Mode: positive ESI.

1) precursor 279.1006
strong (>30%): 150.0582 [C5H12NO2S+] 104.0531 [C4H10NS+] 133.0317 [C5H9O2S+] 114.0915 245.1855 84.0449 [C4H6NO+]
medium (5-30%): 130.0498 [C5H8NO3+] 279.1006 [C10H19N2O5S+ (precursor)] 216.0686 [C9H14NO3S+] 168.0652 [C8H10NO3+]
Result: C10H18N2O5S, [M+H]+: gamma-Glutamylmethionine or an isomer (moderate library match). CSCCC(N=C(O)CCC(N)C(=O)O)C(=O)O. Belongs to Carboxylic acids and derivatives. RT 0.5 min.

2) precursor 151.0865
strong (>30%): 151.0864 [C8H11N2O+ (precursor)] 106.0654 [C7H8N+] 124.0757 [C7H10NO+] 100.0760 123.0917 [C7H11N2+]
medium (5-30%): 133.0759 [C8H9N2+] 108.0684 134.0600 [C8H8NO+]
weak (<5%): 107.0684 114.0915
Result: The ion is C8H11N2O+. (p = 1.00). RT 0.5 min.

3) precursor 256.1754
strong (>30%): 89.0602 [C4H9O2+] 239.1487 [C10H23O6+] 133.0860 [C6H13O3+] 142.1227 109.0764 114.0915 123.0933
medium (5-30%): 177.1143 [C8H17O4+] 240.1566 134.0907
Result: The ion is C10H26NO6+. This ion alone may not settle the call. (p = 0.92). RT 0.9 min.

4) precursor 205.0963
strong (>30%): 188.0705 [C11H10NO2+] 146.0600 [C9H8NO+]
medium (5-30%): 189.0753 144.0826 [C10H10N+] 159.0919 [C10H11N2+] 179.1203 147.0640 118.0654 [C8H8N+] 114.0916 189.1050
Result: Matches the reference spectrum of Tryptophan. Formula C11H12N2O2, ion [M+H]+, structure NC(Cc1c[nH]c2ccccc12)C(=O)O. Could also be O=C(O)CNCc1c[nH]c2ccccc12. (Indoles and derivatives). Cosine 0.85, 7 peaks. RT 1.0 min.

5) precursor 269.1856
strong (>30%): 269.1856 [C14H25N2O3+ (precursor)] 156.1746 [C10H22N+]
medium (5-30%): 138.0912 [C8H12NO+] 123.0918 [C7H11N2+] 114.0915 [C6H12NO+] 94.0655 [C6H8N+] 110.0967 [C7H12N+]
weak (<5%): 139.0947 157.1782 114.1278
Result: The ion is C14H25N2O3+. (p = 0.96). RT 1.1 min.

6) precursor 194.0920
strong (>30%): 177.0658 [C9H9N2O2+] 177.1047 135.0441 [C8H7O2+] 149.0729 [C8H9N2O+]
medium (5-30%): 172.9523 89.0611 178.0698 188.9273 149.1073 190.9639
Result: The ion is C9H12N3O2+. (p = 0.93). RT 1.1 min.

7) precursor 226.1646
strong (>30%): 103.0756 [C5H11O2+] 114.0915 209.1381 [C9H21O5+] 89.0602 [C4H9O2+]
medium (5-30%): 133.0859 [C6H13O3+] 226.1625 147.1032 [C7H15O3+] 203.9384 104.0799 210.1451
Result: The ion is C9H24NO5+. Likely class: Organooxygen compounds. (p = 1.00). RT 1.3 min.

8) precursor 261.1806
strong (>30%): 114.0916 [C6H12NO+] 261.1806 [C12H25N2O4+ (precursor)] 158.1174 [C8H16NO2+]
medium (5-30%): 155.0701 115.0949 112.0758 [C6H10NO+] 100.0761 [C5H10NO+]
weak (<5%): 159.1208 173.0808 111.0441
Result: C12H25N2O4+; most likely C12H24N2O4 as [M+H]+. No structure assigned. (p = 0.97). RT 1.4 min.
Possible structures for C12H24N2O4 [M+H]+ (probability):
  0.12 [O-][N+]1(CCOCCN2CCOCC2)CCOCC1 (in silico)
  0.88 none of these

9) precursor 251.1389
strong (>30%): 215.1176 [C13H15N2O+] 123.0917 [C7H11N2+] 233.1282 [C13H17N2O2+] 149.0729 [C8H9N2O+] 205.1333 [C12H17N2O+]
medium (5-30%): 216.1210 114.0917 [C6H12NO+] 103.0758 [C5H11O2+] 89.0602 179.0816 [C9H11N2O2+]
Result: C13H19N2O3+; most likely C13H18N2O3 as [M+H]+. No structure assigned. (p = 0.91). RT 1.6 min.

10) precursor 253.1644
strong (>30%): 103.0757 [C5H11O2+] 89.0602 [C4H9O2+] 133.0859 [C6H13O3+]
medium (5-30%): 147.1014 [C7H15O3+] 236.1029 253.1644 [C11H25O6+ (precursor)] 193.0968 175.0863 104.0789
weak (<5%): 192.0765
Result: C11H25O6+; most likely C11H24O6 as [M+H]+. No structure assigned. Likely class: Organooxygen compounds. (p = 1.00). RT 1.8 min.
Possible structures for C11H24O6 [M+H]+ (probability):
  0.19 2,5,8,11,14-Pentaoxahexadecan-16-ol, COCCOCCOCCOCCOCCO
  0.81 none of these

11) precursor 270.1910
strong (>30%): 103.0757 [C5H11O2+] 89.0602 [C4H9O2+] 253.1642 [C11H25O6+] 133.0859 [C6H13O3+]
medium (5-30%): 147.1014 [C7H15O3+] 156.1745 [C10H22N+] 254.1675 177.1119 [C8H17O4+] 123.0917 104.0790
Result: The ion is C11H28NO6+. Likely class: Organooxygen compounds. (p = 1.00). RT 1.8 min.

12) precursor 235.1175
strong (>30%): 173.0807 [C8H13O4+] 155.0701 111.0443 [C6H7O2+] 217.1068 [C10H17O5+] 101.0600 [C5H9O2+]
medium (5-30%): 129.0547 [C6H9O3+] 83.0496 [C5H7O+] 213.9223 174.0841 147.0651 [C6H11O4+]
Result: C10H19O6+; most likely C10H18O6 as [M+H]+. No structure assigned. Likely class: Hydroxy acids and derivatives. (p = 0.98). RT 1.8 min.
Possible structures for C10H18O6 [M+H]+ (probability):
  0.52 6-[2-(2-hydroxyethoxy)ethoxy]-6-oxohexanoic acid, O=C(O)CCCCC(=O)OCCOCCO
  0.18 bis(2-hydroxyethyl) hexanedioate, O=C(CCCCC(=O)OCCO)OCCO
  0.30 none of these

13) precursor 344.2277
strong (>30%): 89.0602 [C4H9O2+] 133.0859 [C6H13O3+] 327.2009 [C14H31O8+]
medium (5-30%): 114.0916 177.1120 [C8H17O4+] 328.2042 134.0892
weak (<5%): 90.0634 283.1747 239.1490
Result: The ion is C14H34NO8+. Likely class: Organooxygen compounds. (p = 1.00). RT 1.8 min.

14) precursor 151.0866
strong (>30%): 108.0810 [C7H10N+] 151.0864 [C8H11N2O+ (precursor)] 134.0600 [C8H8NO+]
medium (5-30%): 93.0577 109.0843 106.0654 [C7H8N+] 91.0546 [C7H7+]
weak (<5%): 135.0636 109.0650 100.0760
Result: The ion is C8H11N2O+. Likely class: Benzene and substituted derivatives. (p = 1.00). RT 1.9 min.

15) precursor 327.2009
strong (>30%): 89.0602 [C4H9O2+ from *CCOCCO] 133.0860 [C6H13O3+ from *CCOCCOCCO]
medium (5-30%): 114.0916 177.1147 99.0456 [C5H7O2+] 327.1986 [C14H31O8+ (precursor)] 158.1177 90.0645 149.0710
weak (<5%): 123.0918
Result: [M+H]+ of C14H30O8: heptaethylene glycol, OCCOCCOCCOCCOCCOCCOCCO. Likely class: Organooxygen compounds. (p = 0.95). RT 1.9 min.
Possible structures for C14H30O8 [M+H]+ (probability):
  0.95 heptaethylene glycol, OCCOCCOCCOCCOCCOCCOCCO
  0.05 none of these

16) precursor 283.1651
strong (>30%): 149.0709 [C8H9N2O+] 167.0814 [C8H11N2O2+] 207.1160 114.0916 [C6H12NO+]
medium (5-30%): 89.0602 152.1070 [C9H14NO+] 123.0918 [C7H11N2+] 170.1539 [C10H20NO+] 133.0859 150.0747
Result: C14H23N2O4+; most likely C14H22N2O4 as [M+H]+. No structure assigned. Likely class: Benzene and substituted derivatives. (p = 0.94). RT 1.9 min.

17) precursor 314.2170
strong (>30%): 103.0757 [C5H11O2+] 89.0602 [C4H9O2+] 133.0859 [C6H13O3+] 123.0918 297.1904 [C13H29O7+]
medium (5-30%): 147.1015 [C7H15O3+] 177.1120 149.0709 298.1937 104.0790
Result: C13H32NO7+; most likely C13H28O7 as [M+NH4]+. No structure assigned. Likely class: Organooxygen compounds. (p = 1.00). RT 2.0 min.
Possible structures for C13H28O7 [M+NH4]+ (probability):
  0.50 hexaethylene glycol monomethyl ether, COCCOCCOCCOCCOCCOCCO
  0.50 none of these

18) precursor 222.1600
strong (>30%): 114.0916 [C6H12NO+] 222.1601 [C12H20N3O+ (precursor)] 100.0761 [C5H10NO+] 149.0709 [C8H9N2O+] 158.1176 75.1003
medium (5-30%): 103.0757 155.0701 121.0762 [C7H9N2+] 155.9745
Result: C12H20N3O+; most likely C12H19N3O as [M+H]+. No structure assigned. Likely class: Benzene and substituted derivatives. (p = 0.97). RT 2.0 min.

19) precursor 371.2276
strong (>30%): 89.0602 [C4H9O2+ from *CCOCCO] 133.0859 [C6H13O3+ from *CCOCCOCCO]
medium (5-30%): 177.1121 [C8H17O4+ from *CCOCCOCCOCCO] 99.0445 [C5H7O2+] 123.0932 87.0456 [C4H7O2+]
weak (<5%): 90.0646 114.0929 371.2325 [C16H35O9+ (precursor)] 134.0910
Result: [M+H]+ of C16H34O9: Octaethylene glycol, OCCOCCOCCOCCOCCOCCOCCOCCO. Likely class: Organooxygen compounds. (p = 0.91). RT 2.1 min.
Possible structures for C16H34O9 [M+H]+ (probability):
  0.91 Octaethylene glycol, OCCOCCOCCOCCOCCOCCOCCOCCO
  0.09 none of these

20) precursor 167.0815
strong (>30%): 149.0709 [C8H9N2O+] 167.0814 [C8H11N2O2+ (precursor)] 123.0918 [C7H11N2+]
medium (5-30%): 106.0654 [C7H8N+] 124.0758 [C7H10NO+] 84.9602 150.0745 121.0761 [C7H9N2+] 124.0465 108.0684
Result: C8H11N2O2+; most likely C8H10N2O2 as [M+H]+. No structure assigned. (p = 0.97). RT 2.1 min.

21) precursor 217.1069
strong (>30%): 155.0701 173.0807 [C8H13O4+] 217.1067 [C10H17O5+ (precursor)] 111.0443 [C6H7O2+]
medium (5-30%): 129.0546 [C6H9O3+] 83.0497 [C5H7O+] 101.0600 [C5H9O2+] 114.0915 156.0735 89.0602 [C4H9O2+]
Result: The ion is C10H17O5+. (p = 0.99). RT 2.1 min.

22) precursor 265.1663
strong (>30%): 265.1657 [C13H21N4O2+ (precursor)] 103.0757 [C5H11O2+] 100.0761 [C5H10NO+] 248.1390 [C13H18N3O2+] 184.1331 [C10H18NO2+] 167.0814 [C8H11N2O2+]
medium (5-30%): 75.1003 102.0564 [C4H8NO2+] 149.0708 [C8H9N2O+] 83.0869 [C6H11+]
Result: C13H21N4O2+; most likely C13H20N4O2 as [M+H]+. No structure assigned. Likely class: Benzene and substituted derivatives. (p = 0.72). RT 2.2 min.

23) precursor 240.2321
strong (>30%): 240.2319 [C15H30NO+ (precursor)] 158.1538 [C9H20NO+]
medium (5-30%): 76.0763 [C3H10NO+] 140.1432 [C9H18N+] 83.0860 [C6H11+] 159.1573
weak (<5%): 156.1382
Result: C15H30NO+; most likely C15H29NO as [M+H]+. No structure assigned. Likely class: Organonitrogen compounds. (p = 0.96). RT 2.3 min.
Possible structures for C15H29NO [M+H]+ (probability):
  0.07 N-(2-cyclohexyloxypropyl)cyclohexanamine, CC(CNC1CCCCC1)OC1CCCCC1
  0.06 1-(dicyclohexylamino)propan-2-ol, CC(O)CN(C1CCCCC1)C1CCCCC1
  0.06 N-(2-cyclohexyloxyethyl)-N-methylcyclohexanamine, CN(CCOC1CCCCC1)C1CCCCC1
  0.81 none of these

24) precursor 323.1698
strong (>30%): 217.1067 [C10H17O5+] 173.0807 [C8H13O4+] 155.0701 111.0442 [C6H7O2+]
medium (5-30%): 218.1101 199.0962 261.1328 [C12H21O6+] 174.0840 129.0546 [C6H9O3+] 101.0600 [C5H9O2+]
Result: The ion is C14H27O8+. Likely class: Fatty Acyls. (p = 0.98). RT 2.4 min.

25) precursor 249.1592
strong (>30%): 167.0813 [C8H11N2O2+] 83.0860 [C6H11+] 149.0708 [C8H9N2O+]
medium (5-30%): 168.0849 121.0761 [C7H9N2+] 249.1592 [C14H21N2O2+ (precursor)] 193.0969 [C10H13N2O2+] 173.0807 111.0442 [C6H7O2+]
weak (<5%): 179.0813 [C9H11N2O2+]
Result: C14H21N2O2+; most likely C14H20N2O2 as [M+H]+. No structure assigned. Likely class: Benzene and substituted derivatives. (p = 0.93). RT 2.4 min.

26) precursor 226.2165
strong (>30%): 226.2162 [C14H28NO+ (precursor)] 144.1382 [C8H18NO+]
medium (5-30%): 206.0787 83.0860 [C6H11+] 126.1278 [C8H16N+]
weak (<5%): 116.0577 145.1417 138.0524 151.0601 173.0820
Result: C14H28NO+; most likely C14H27NO as [M+H]+. No structure assigned. Likely class: Organonitrogen compounds. (p = 0.92). RT 2.5 min.
Possible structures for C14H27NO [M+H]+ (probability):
  0.27 2-(dicyclohexylamino)ethanol, OCCN(C1CCCCC1)C1CCCCC1
  0.05 N-cyclohexyloctanamide, CCCCCCCC(=O)NC1CCCCC1
  0.68 none of these

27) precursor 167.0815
strong (>30%): 167.0813 [C8H11N2O2+ (precursor)] 149.0708 [C8H9N2O+] 123.0917 [C7H11N2+] 121.0761 [C7H9N2+]
medium (5-30%): 124.0757 [C7H10NO+] 106.0654 [C7H8N+] 108.0684 150.0744 124.0950 124.0463
Result: The ion is C8H11N2O2+. (p = 1.00). RT 2.5 min.

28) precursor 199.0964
strong (>30%): 111.0443 [C6H7O2+]
medium (5-30%): 155.0701 89.0602 [C4H9O2+] 112.0476
weak (<5%): 83.0496 156.0734 113.0598
Result: The ion is C10H15O4+. (p = 1.00). RT 2.5 min.

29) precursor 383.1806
strong (>30%): 173.0807 [C8H13O4+] 155.0701 158.1174 [C8H16NO2+] 149.0708 [C8H9N2O+] 193.0970 [C10H13N2O2+] 217.1068 [C10H17O5+] 114.0915 [C6H12NO+] 111.0443 [C6H7O2+]
medium (5-30%): 289.2116 129.0546 [C6H9O3+]
Result: C18H27N2O7+; most likely C18H26N2O7 as [M+H]+. No structure assigned. Likely class: Benzene and substituted derivatives. (p = 0.94). RT 2.5 min.

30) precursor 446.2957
strong (>30%): 103.0757 [C5H11O2+] 89.0602 [C4H9O2+] 133.0859 [C6H13O3+] 147.1015 [C7H15O3+]
medium (5-30%): 177.1120 [C8H17O4+] 429.2689 [C19H41O10+] 104.0790 87.0445 [C4H7O2+]
weak (<5%): 134.0892 430.2730
Result: C19H44NO10+; most likely C19H40O10 as [M+NH4]+. No structure assigned. Likely class: Organooxygen compounds. (p = 1.00). RT 2.5 min.
Possible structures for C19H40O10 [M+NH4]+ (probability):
  0.50 nonaethylene glycol monomethyl ether, COCCOCCOCCOCCOCCOCCOCCOCCOCCO
  0.50 none of these

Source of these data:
Organism or sample type: Homo sapiens
Mass spectrometer: Q Exactive
Preparation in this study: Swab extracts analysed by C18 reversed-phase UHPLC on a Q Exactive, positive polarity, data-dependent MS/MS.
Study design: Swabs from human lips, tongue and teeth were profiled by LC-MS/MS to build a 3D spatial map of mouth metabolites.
Method: C18 RP-UHPLC, Q Exactive, positive mode
Material: mouth swab
Data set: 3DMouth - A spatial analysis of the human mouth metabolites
